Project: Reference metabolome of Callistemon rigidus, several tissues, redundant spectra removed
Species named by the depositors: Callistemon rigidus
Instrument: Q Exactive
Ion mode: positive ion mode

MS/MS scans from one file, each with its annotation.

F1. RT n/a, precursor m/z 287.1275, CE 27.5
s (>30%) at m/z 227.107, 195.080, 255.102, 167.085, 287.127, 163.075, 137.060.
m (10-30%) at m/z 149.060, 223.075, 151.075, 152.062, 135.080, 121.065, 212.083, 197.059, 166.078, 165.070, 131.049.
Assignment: Composition C17H19O4+; not identified further. Likely class: Stilbenes.
Fragment ions: 121.065 C8H9O+; 131.049 C9H7O+; 135.080 C9H11O+; 137.060 C8H9O2+; 149.060 C9H9O2+; 151.075 C9H11O2+; 152.062 C12H8+•; 163.075 C10H11O2+; 165.070 C13H9+; 166.078 C13H10+•; 167.085 C13H11+; 195.080 C14H11O+ (C3H8O3 lost); 197.059 C13H9O2+ (C4H10O2 lost); 212.083 C14H12O2+•; 223.075 C15H11O2+ (C2H8O2 lost); 227.107 C15H15O2+ (C2H4O2 lost); 255.102 C16H15O3+ (CH4O lost); 287.127 C17H19O4+ (precursor)

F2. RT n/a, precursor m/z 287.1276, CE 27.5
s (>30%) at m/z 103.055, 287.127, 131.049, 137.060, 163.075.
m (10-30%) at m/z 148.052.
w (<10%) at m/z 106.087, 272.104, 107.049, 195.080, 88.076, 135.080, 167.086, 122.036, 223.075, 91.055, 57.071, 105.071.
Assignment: Composition C17H19O4+; not identified further.
Fragment ions: 103.055 C8H7+; 107.049 C7H7O+; 131.049 C9H7O+; 135.080 C9H11O+; 137.060 C8H9O2+; 148.052 C9H8O2+•; 163.075 C10H11O2+; 167.086 C13H11+; 195.080 C14H11O+ (C3H8O3 lost); 223.075 C15H11O2+ (C2H8O2 lost); 287.127 C17H19O4+ (precursor)

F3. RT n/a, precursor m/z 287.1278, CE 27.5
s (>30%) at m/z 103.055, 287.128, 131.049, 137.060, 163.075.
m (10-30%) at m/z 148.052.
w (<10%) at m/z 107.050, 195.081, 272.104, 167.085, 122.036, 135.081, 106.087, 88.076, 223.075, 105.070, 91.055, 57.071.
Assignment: C17H19O4+; most likely C17H18O4 as [M+H]+. No structure assigned.
Fragment ions: 103.055 C8H7+; 107.050 C7H7O+; 131.049 C9H7O+; 135.081 C9H11O+; 137.060 C8H9O2+; 148.052 C9H8O2+•; 163.075 C10H11O2+; 167.085 C13H11+; 195.081 C14H11O+ (C3H8O3 lost); 287.128 C17H19O4+ (precursor)

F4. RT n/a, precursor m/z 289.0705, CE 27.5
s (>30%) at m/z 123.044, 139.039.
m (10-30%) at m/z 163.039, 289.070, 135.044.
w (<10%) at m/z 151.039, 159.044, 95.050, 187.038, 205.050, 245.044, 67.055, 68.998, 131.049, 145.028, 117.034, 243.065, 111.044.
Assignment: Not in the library, but it fragments like 3`,4,4`,5,7-Pentahydroxyflavan (Oc1cc(O)c2c(c1)OC(c1ccc(O)c(O)c1)CC2O) offset by -2.0157 = -H2. Ion C15H13O6+, neutral C15H12O6. Probably two fewer hydrogens (one more ring or double bond); the site is not known. The scaffold is a hypothesis.
Fragment ions: 67.055 C5H7+; 68.998 C3HO2+; 95.050 C6H7O+; 111.044 C6H7O2+; 117.034 C8H5O+; 123.044 C7H7O2+; 131.049 C9H7O+; 135.044 C8H7O2+; 139.039 C7H7O3+; 145.028 C9H5O2+; 151.039 C8H7O3+; 159.044 C10H7O2+; 163.039 C9H7O3+; 187.038 C11H7O3+; 205.050 C11H9O4+ (C4H4O2 lost); 289.070 C15H13O6+ (precursor)

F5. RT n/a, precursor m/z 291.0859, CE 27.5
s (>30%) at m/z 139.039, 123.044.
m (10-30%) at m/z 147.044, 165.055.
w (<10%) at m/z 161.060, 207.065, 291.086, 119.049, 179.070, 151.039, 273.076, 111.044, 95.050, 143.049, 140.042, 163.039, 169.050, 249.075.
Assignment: Putatively epicatechin (C15H14O6, [M+H]+): Oc1cc(O)c2c(c1)OC(c1ccc(O)c(O)c1)C(O)C2 The isomer 3`,4,4`,5,7-Pentahydroxyflavan (Oc1cc(O)c2c(c1)OC(c1ccc(O)c(O)c1)CC2O) fits about as well.
Fragment ions: 95.050 C6H7O+; 111.044 C6H7O2+; 119.049 C8H7O+; 123.044 C7H7O2+; 139.039 C7H7O3+; 143.049 C10H7O+; 147.044 C9H7O2+; 151.039 C8H7O3+; 161.060 C10H9O2+; 163.039 C9H7O3+; 165.055 C9H9O3+; 169.050 C8H9O4+; 179.070 C10H11O3+; 207.065 C11H11O4+ (C4H4O2 lost); 249.075 C13H13O5+ (C2H2O lost); 273.076 C15H13O5+ (H2O lost); 291.086 C15H15O6+ (precursor)

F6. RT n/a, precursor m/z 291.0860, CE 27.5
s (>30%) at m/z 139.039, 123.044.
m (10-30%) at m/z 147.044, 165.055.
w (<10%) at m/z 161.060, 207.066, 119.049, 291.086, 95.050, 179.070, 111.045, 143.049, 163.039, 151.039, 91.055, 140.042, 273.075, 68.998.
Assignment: [M+H]+ of epicatechin (C15H14O6); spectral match. Oc1cc(O)c2c(c1)OC(c1ccc(O)c(O)c1)C(O)C2 The spectrum does not separate it from 3`,4,4`,5,7-Pentahydroxyflavan (Oc1cc(O)c2c(c1)OC(c1ccc(O)c(O)c1)CC2O).
Fragment ions: 68.998 C3HO2+; 91.055 C7H7+; 95.050 C6H7O+; 111.045 C6H7O2+; 119.049 C8H7O+; 123.044 C7H7O2+; 139.039 C7H7O3+; 143.049 C10H7O+; 147.044 C9H7O2+; 151.039 C8H7O3+; 161.060 C10H9O2+; 163.039 C9H7O3+; 165.055 C9H9O3+; 179.070 C10H11O3+; 207.066 C11H11O4+ (C4H4O2 lost); 273.075 C15H13O5+ (H2O lost); 291.086 C15H15O6+ (precursor)

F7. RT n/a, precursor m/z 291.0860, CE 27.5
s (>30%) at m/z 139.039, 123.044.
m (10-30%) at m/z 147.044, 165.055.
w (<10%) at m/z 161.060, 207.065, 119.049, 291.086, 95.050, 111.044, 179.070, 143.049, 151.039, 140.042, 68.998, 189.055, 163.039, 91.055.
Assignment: Level 2: epicatechin | C15H14O6 | [M+H]+ | Oc1cc(O)c2c(c1)OC(c1ccc(O)c(O)c1)C(O)C2 Ambiguous: 3`,4,4`,5,7-Pentahydroxyflavan (Oc1cc(O)c2c(c1)OC(c1ccc(O)c(O)c1)CC2O) fits too.
Fragment ions: 68.998 C3HO2+; 91.055 C7H7+; 95.050 C6H7O+; 111.044 C6H7O2+; 119.049 C8H7O+; 123.044 C7H7O2+; 139.039 C7H7O3+; 143.049 C10H7O+; 147.044 C9H7O2+; 151.039 C8H7O3+; 161.060 C10H9O2+; 163.039 C9H7O3+; 165.055 C9H9O3+; 179.070 C10H11O3+; 189.055 C11H9O3+; 207.065 C11H11O4+ (C4H4O2 lost); 291.086 C15H15O6+ (precursor)

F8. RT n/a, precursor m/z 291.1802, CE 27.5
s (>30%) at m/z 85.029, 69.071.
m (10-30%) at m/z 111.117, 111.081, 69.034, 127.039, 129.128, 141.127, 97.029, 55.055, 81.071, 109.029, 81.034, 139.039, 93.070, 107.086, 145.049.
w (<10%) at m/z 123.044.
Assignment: Composition C14H27O6+; not identified further.
Fragment ions: 55.055 C4H7+; 69.034 C4H5O+; 69.071 C5H9+; 81.034 C5H5O+; 81.071 C6H9+; 85.029 C4H5O2+; 93.070 C7H9+; 97.029 C5H5O2+; 107.086 C8H11+; 109.029 C6H5O2+; 111.081 C7H11O+; 111.117 C8H15+; 123.044 C7H7O2+; 127.039 C6H7O3+; 129.128 C8H17O+; 139.039 C7H7O3+; 141.127 C9H17O+; 145.049 C6H9O4+

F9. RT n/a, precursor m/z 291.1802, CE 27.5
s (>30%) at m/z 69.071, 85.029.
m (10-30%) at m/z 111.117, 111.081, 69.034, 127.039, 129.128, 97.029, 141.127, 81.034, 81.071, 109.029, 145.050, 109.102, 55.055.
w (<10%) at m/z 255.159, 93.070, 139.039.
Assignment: Composition C14H27O6+; not identified further.
Fragment ions: 55.055 C4H7+; 69.034 C4H5O+; 69.071 C5H9+; 81.034 C5H5O+; 81.071 C6H9+; 85.029 C4H5O2+; 93.070 C7H9+; 97.029 C5H5O2+; 109.029 C6H5O2+; 109.102 C8H13+; 111.081 C7H11O+; 111.117 C8H15+; 127.039 C6H7O3+; 129.128 C8H17O+; 139.039 C7H7O3+; 141.127 C9H17O+; 145.050 C6H9O4+; 255.159 C14H23O4+ (2 H2O lost)

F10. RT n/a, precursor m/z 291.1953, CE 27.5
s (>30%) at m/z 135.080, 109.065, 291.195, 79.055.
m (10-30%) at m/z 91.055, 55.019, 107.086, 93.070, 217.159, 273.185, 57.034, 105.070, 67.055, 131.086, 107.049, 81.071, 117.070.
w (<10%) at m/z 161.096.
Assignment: Composition C18H27O3+; not identified further.
Fragment ions: 55.019 C3H3O+; 57.034 C3H5O+; 67.055 C5H7+; 79.055 C6H7+; 81.071 C6H9+; 91.055 C7H7+; 93.070 C7H9+; 105.070 C8H9+; 107.049 C7H7O+; 107.086 C8H11+; 109.065 C7H9O+; 117.070 C9H9+; 131.086 C10H11+; 135.080 C9H11O+; 161.096 C11H13O+; 217.159 C15H21O+ (C3H6O2 lost); 273.185 C18H25O2+ (H2O lost); 291.195 C18H27O3+ (precursor)

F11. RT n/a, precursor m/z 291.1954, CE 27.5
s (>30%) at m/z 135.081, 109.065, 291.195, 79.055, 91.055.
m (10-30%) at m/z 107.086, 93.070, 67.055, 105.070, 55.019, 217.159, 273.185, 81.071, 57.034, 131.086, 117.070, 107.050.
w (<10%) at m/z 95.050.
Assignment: Composition C18H27O3+; not identified further.
Fragment ions: 55.019 C3H3O+; 57.034 C3H5O+; 67.055 C5H7+; 79.055 C6H7+; 81.071 C6H9+; 91.055 C7H7+; 93.070 C7H9+; 95.050 C6H7O+; 105.070 C8H9+; 107.050 C7H7O+; 107.086 C8H11+; 109.065 C7H9O+; 117.070 C9H9+; 131.086 C10H11+; 135.081 C9H11O+; 217.159 C15H21O+ (C3H6O2 lost); 273.185 C18H25O2+ (H2O lost); 291.195 C18H27O3+ (precursor)

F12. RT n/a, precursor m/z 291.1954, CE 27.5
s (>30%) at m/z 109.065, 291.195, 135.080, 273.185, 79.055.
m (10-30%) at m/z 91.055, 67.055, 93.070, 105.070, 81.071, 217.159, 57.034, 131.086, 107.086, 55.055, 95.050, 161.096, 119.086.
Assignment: Composition C18H27O3+; not identified further.
Fragment ions: 55.055 C4H7+; 57.034 C3H5O+; 67.055 C5H7+; 79.055 C6H7+; 81.071 C6H9+; 91.055 C7H7+; 93.070 C7H9+; 95.050 C6H7O+; 105.070 C8H9+; 107.086 C8H11+; 109.065 C7H9O+; 119.086 C9H11+; 131.086 C10H11+; 135.080 C9H11O+; 161.096 C11H13O+; 217.159 C15H21O+ (C3H6O2 lost); 273.185 C18H25O2+ (H2O lost); 291.195 C18H27O3+ (precursor)

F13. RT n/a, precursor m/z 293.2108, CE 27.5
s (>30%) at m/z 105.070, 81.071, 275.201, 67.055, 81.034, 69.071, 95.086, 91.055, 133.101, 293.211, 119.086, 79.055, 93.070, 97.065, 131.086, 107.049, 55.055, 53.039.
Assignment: Composition C18H29O3+; not identified further. Likely class: Fatty Acyls.
Fragment ions: 53.039 C4H5+; 55.055 C4H7+; 67.055 C5H7+; 69.071 C5H9+; 79.055 C6H7+; 81.034 C5H5O+; 81.071 C6H9+; 91.055 C7H7+; 93.070 C7H9+; 95.086 C7H11+; 97.065 C6H9O+; 105.070 C8H9+; 107.049 C7H7O+; 119.086 C9H11+; 131.086 C10H11+; 133.101 C10H13+; 275.201 C18H27O2+ (H2O lost); 293.211 C18H29O3+ (precursor)

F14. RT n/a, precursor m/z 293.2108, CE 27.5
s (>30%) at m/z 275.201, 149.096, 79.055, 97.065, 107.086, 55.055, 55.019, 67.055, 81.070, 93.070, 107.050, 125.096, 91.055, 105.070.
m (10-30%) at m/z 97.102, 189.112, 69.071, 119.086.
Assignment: Composition C18H29O3+; not identified further.
Fragment ions: 55.019 C3H3O+; 55.055 C4H7+; 67.055 C5H7+; 69.071 C5H9+; 79.055 C6H7+; 81.070 C6H9+; 91.055 C7H7+; 93.070 C7H9+; 97.065 C6H9O+; 97.102 C7H13+; 105.070 C8H9+; 107.050 C7H7O+; 107.086 C8H11+; 119.086 C9H11+; 125.096 C8H13O+; 149.096 C10H13O+; 275.201 C18H27O2+ (H2O lost)

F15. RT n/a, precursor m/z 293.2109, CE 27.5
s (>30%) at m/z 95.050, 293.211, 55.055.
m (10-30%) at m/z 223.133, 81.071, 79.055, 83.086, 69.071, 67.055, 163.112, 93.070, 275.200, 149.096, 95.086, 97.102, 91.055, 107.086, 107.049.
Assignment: Composition C18H29O3+; not identified further.
Fragment ions: 55.055 C4H7+; 67.055 C5H7+; 69.071 C5H9+; 79.055 C6H7+; 81.071 C6H9+; 83.086 C6H11+; 91.055 C7H7+; 93.070 C7H9+; 95.050 C6H7O+; 95.086 C7H11+; 97.102 C7H13+; 107.049 C7H7O+; 107.086 C8H11+; 149.096 C10H13O+; 163.112 C11H15O+; 223.133 C13H19O3+ (C5H10 lost); 275.200 C18H27O2+ (H2O lost); 293.211 C18H29O3+ (precursor)

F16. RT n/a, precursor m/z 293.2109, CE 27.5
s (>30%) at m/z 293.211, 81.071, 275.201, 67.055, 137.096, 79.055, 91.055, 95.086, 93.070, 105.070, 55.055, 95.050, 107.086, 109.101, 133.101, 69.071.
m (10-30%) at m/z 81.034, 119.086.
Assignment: Composition C18H29O3+; not identified further.
Fragment ions: 55.055 C4H7+; 67.055 C5H7+; 69.071 C5H9+; 79.055 C6H7+; 81.034 C5H5O+; 81.071 C6H9+; 91.055 C7H7+; 93.070 C7H9+; 95.050 C6H7O+; 95.086 C7H11+; 105.070 C8H9+; 107.086 C8H11+; 109.101 C8H13+; 119.086 C9H11+; 133.101 C10H13+; 137.096 C9H13O+; 275.201 C18H27O2+ (H2O lost); 293.211 C18H29O3+ (precursor)

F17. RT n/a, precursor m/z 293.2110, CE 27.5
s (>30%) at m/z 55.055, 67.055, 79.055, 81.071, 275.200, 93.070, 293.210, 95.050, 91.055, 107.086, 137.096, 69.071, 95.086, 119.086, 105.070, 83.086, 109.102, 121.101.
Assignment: Composition C18H29O3+; not identified further.
Fragment ions: 55.055 C4H7+; 67.055 C5H7+; 69.071 C5H9+; 79.055 C6H7+; 81.071 C6H9+; 83.086 C6H11+; 91.055 C7H7+; 93.070 C7H9+; 95.050 C6H7O+; 95.086 C7H11+; 105.070 C8H9+; 107.086 C8H11+; 109.102 C8H13+; 119.086 C9H11+; 121.101 C9H13+; 137.096 C9H13O+; 275.200 C18H27O2+ (H2O lost); 293.210 C18H29O3+ (precursor)

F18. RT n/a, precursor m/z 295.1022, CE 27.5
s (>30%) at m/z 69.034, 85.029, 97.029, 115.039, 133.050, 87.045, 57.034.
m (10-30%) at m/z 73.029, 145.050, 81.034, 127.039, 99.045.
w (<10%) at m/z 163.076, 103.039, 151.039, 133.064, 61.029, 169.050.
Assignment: Composition C11H19O9+; not identified further.
Fragment ions: 57.034 C3H5O+; 61.029 C2H5O2+; 69.034 C4H5O+; 73.029 C3H5O2+; 81.034 C5H5O+; 85.029 C4H5O2+; 87.045 C4H7O2+; 97.029 C5H5O2+; 99.045 C5H7O2+; 103.039 C4H7O3+; 115.039 C5H7O3+; 127.039 C6H7O3+; 133.050 C5H9O4+; 133.064 C9H9O+; 145.050 C6H9O4+; 151.039 C8H7O3+; 163.076 C10H11O2+; 169.050 C8H9O4+

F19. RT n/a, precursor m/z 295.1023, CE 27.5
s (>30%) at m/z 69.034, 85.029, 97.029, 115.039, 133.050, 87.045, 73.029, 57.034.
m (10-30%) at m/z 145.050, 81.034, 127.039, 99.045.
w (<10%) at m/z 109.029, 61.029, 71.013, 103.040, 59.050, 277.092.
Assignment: Composition C11H19O9+; not identified further.
Fragment ions: 57.034 C3H5O+; 59.050 C3H7O+; 61.029 C2H5O2+; 69.034 C4H5O+; 71.013 C3H3O2+; 73.029 C3H5O2+; 81.034 C5H5O+; 85.029 C4H5O2+; 87.045 C4H7O2+; 97.029 C5H5O2+; 99.045 C5H7O2+; 103.040 C4H7O3+; 109.029 C6H5O2+; 115.039 C5H7O3+; 127.039 C6H7O3+; 133.050 C5H9O4+; 145.050 C6H9O4+; 277.092 C11H17O8+ (H2O lost)

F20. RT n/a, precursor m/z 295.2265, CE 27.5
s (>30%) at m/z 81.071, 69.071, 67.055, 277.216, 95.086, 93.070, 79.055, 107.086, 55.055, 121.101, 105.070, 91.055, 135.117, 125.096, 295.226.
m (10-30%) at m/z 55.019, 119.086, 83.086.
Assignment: Composition C18H31O3+; not identified further.
Fragment ions: 55.019 C3H3O+; 55.055 C4H7+; 67.055 C5H7+; 69.071 C5H9+; 79.055 C6H7+; 81.071 C6H9+; 83.086 C6H11+; 91.055 C7H7+; 93.070 C7H9+; 95.086 C7H11+; 105.070 C8H9+; 107.086 C8H11+; 119.086 C9H11+; 121.101 C9H13+; 125.096 C8H13O+; 135.117 C10H15+; 277.216 C18H29O2+ (H2O lost); 295.226 C18H31O3+ (precursor)

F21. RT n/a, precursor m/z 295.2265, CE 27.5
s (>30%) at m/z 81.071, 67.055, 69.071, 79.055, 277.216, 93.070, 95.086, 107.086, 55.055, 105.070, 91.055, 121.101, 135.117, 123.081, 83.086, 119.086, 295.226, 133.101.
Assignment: Composition C18H31O3+; not identified further.
Fragment ions: 55.055 C4H7+; 67.055 C5H7+; 69.071 C5H9+; 79.055 C6H7+; 81.071 C6H9+; 83.086 C6H11+; 91.055 C7H7+; 93.070 C7H9+; 95.086 C7H11+; 105.070 C8H9+; 107.086 C8H11+; 119.086 C9H11+; 121.101 C9H13+; 123.081 C8H11O+; 133.101 C10H13+; 135.117 C10H15+; 277.216 C18H29O2+ (H2O lost); 295.226 C18H31O3+ (precursor)

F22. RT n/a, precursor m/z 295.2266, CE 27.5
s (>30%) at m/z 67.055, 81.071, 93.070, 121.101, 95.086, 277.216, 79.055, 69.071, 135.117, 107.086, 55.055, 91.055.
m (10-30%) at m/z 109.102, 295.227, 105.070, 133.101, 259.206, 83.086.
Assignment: Composition C18H31O3+; not identified further.
Fragment ions: 55.055 C4H7+; 67.055 C5H7+; 69.071 C5H9+; 79.055 C6H7+; 81.071 C6H9+; 83.086 C6H11+; 91.055 C7H7+; 93.070 C7H9+; 95.086 C7H11+; 105.070 C8H9+; 107.086 C8H11+; 109.102 C8H13+; 121.101 C9H13+; 133.101 C10H13+; 135.117 C10H15+; 259.206 C18H27O+ (2 H2O lost); 277.216 C18H29O2+ (H2O lost); 295.227 C18H31O3+ (precursor)

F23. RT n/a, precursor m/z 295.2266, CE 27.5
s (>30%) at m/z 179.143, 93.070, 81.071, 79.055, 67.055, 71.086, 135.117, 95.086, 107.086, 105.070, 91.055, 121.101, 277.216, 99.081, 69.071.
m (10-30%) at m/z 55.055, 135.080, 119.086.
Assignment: C18H31O3+; most likely C18H30O3 as [M+H]+. No structure assigned.
Fragment ions: 55.055 C4H7+; 67.055 C5H7+; 69.071 C5H9+; 71.086 C5H11+; 79.055 C6H7+; 81.071 C6H9+; 91.055 C7H7+; 93.070 C7H9+; 95.086 C7H11+; 99.081 C6H11O+; 105.070 C8H9+; 107.086 C8H11+; 119.086 C9H11+; 121.101 C9H13+; 135.080 C9H11O+; 135.117 C10H15+; 179.143 C12H19O+; 277.216 C18H29O2+ (H2O lost)

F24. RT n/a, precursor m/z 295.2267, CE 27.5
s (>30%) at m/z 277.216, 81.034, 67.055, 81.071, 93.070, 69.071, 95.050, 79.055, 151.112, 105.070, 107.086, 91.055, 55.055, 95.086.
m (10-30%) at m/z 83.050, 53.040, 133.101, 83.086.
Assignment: Composition C18H31O3+; not identified further.
Fragment ions: 53.040 C4H5+; 55.055 C4H7+; 67.055 C5H7+; 69.071 C5H9+; 79.055 C6H7+; 81.034 C5H5O+; 81.071 C6H9+; 83.050 C5H7O+; 83.086 C6H11+; 91.055 C7H7+; 93.070 C7H9+; 95.050 C6H7O+; 95.086 C7H11+; 105.070 C8H9+; 107.086 C8H11+; 133.101 C10H13+; 151.112 C10H15O+; 277.216 C18H29O2+ (H2O lost)

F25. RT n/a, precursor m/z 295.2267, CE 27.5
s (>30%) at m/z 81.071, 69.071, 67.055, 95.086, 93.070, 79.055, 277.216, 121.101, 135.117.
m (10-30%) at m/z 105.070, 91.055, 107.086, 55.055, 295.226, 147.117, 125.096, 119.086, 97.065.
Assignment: Composition C18H31O3+; not identified further.
Fragment ions: 55.055 C4H7+; 67.055 C5H7+; 69.071 C5H9+; 79.055 C6H7+; 81.071 C6H9+; 91.055 C7H7+; 93.070 C7H9+; 95.086 C7H11+; 97.065 C6H9O+; 105.070 C8H9+; 107.086 C8H11+; 119.086 C9H11+; 121.101 C9H13+; 125.096 C8H13O+; 135.117 C10H15+; 147.117 C11H15+; 277.216 C18H29O2+ (H2O lost); 295.226 C18H31O3+ (precursor)

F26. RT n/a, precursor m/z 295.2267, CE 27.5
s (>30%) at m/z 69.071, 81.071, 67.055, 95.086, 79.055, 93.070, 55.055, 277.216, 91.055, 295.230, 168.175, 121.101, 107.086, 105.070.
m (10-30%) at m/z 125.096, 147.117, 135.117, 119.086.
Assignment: Composition C18H31O3+; not identified further.
Fragment ions: 55.055 C4H7+; 67.055 C5H7+; 69.071 C5H9+; 79.055 C6H7+; 81.071 C6H9+; 91.055 C7H7+; 93.070 C7H9+; 95.086 C7H11+; 105.070 C8H9+; 107.086 C8H11+; 119.086 C9H11+; 121.101 C9H13+; 125.096 C8H13O+; 135.117 C10H15+; 147.117 C11H15+; 277.216 C18H29O2+ (H2O lost); 295.230 C18H31O3+ (precursor)

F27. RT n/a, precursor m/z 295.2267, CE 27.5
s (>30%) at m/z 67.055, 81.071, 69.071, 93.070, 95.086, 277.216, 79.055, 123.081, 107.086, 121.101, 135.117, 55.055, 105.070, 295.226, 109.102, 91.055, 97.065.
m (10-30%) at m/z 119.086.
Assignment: Composition C18H31O3+; not identified further.
Fragment ions: 55.055 C4H7+; 67.055 C5H7+; 69.071 C5H9+; 79.055 C6H7+; 81.071 C6H9+; 91.055 C7H7+; 93.070 C7H9+; 95.086 C7H11+; 97.065 C6H9O+; 105.070 C8H9+; 107.086 C8H11+; 109.102 C8H13+; 119.086 C9H11+; 121.101 C9H13+; 123.081 C8H11O+; 135.117 C10H15+; 277.216 C18H29O2+ (H2O lost); 295.226 C18H31O3+ (precursor)

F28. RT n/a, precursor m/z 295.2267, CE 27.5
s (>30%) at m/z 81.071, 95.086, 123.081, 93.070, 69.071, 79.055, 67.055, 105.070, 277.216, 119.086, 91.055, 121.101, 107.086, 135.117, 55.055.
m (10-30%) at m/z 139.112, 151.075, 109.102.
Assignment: Composition C18H31O3+; not identified further.
Fragment ions: 55.055 C4H7+; 67.055 C5H7+; 69.071 C5H9+; 79.055 C6H7+; 81.071 C6H9+; 91.055 C7H7+; 93.070 C7H9+; 95.086 C7H11+; 105.070 C8H9+; 107.086 C8H11+; 109.102 C8H13+; 119.086 C9H11+; 121.101 C9H13+; 123.081 C8H11O+; 135.117 C10H15+; 139.112 C9H15O+; 151.075 C9H11O2+; 277.216 C18H29O2+ (H2O lost)

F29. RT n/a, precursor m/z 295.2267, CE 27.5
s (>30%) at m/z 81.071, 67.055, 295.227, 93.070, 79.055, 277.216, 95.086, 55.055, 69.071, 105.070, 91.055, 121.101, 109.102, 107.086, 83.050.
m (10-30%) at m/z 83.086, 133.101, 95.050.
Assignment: Composition C18H31O3+; not identified further.
Fragment ions: 55.055 C4H7+; 67.055 C5H7+; 69.071 C5H9+; 79.055 C6H7+; 81.071 C6H9+; 83.050 C5H7O+; 83.086 C6H11+; 91.055 C7H7+; 93.070 C7H9+; 95.050 C6H7O+; 95.086 C7H11+; 105.070 C8H9+; 107.086 C8H11+; 109.102 C8H13+; 121.101 C9H13+; 133.101 C10H13+; 277.216 C18H29O2+ (H2O lost); 295.227 C18H31O3+ (precursor)
